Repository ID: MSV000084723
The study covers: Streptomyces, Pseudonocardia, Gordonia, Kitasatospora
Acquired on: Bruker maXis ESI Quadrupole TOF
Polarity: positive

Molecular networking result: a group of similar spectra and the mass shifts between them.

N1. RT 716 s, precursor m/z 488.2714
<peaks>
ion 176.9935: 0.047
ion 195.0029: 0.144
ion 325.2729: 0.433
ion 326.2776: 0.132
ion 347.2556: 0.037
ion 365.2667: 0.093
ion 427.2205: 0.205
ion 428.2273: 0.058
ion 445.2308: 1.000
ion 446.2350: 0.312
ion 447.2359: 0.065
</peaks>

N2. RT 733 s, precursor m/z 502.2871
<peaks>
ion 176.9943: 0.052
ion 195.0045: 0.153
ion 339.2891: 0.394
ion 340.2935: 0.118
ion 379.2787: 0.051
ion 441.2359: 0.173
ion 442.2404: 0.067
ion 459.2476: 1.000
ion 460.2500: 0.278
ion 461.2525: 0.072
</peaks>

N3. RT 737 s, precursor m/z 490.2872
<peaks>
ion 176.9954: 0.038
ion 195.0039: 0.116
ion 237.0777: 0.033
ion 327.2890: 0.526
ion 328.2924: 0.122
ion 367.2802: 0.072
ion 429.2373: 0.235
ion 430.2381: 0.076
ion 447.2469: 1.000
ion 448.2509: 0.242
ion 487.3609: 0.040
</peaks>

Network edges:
N2 - N3: 11.9998 (+C)
N3 - N1: 2.0159 (+H2)

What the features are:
N3: Lipid LPE 17:0 (C22H46NO7P, [M+Na]+); chains and positions are not fixed.
N2: Lipid LPE 18:1 (C23H46NO7P, [M+Na]+), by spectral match. Double-bond position and branching are not determined. Compound class: lysophosphatidylethanolamine.
N1: Ion C22H44NNaO7P+, likely [M+Na]+ of C22H44NO7P; structure open. Likely class: Glycerophospholipids.
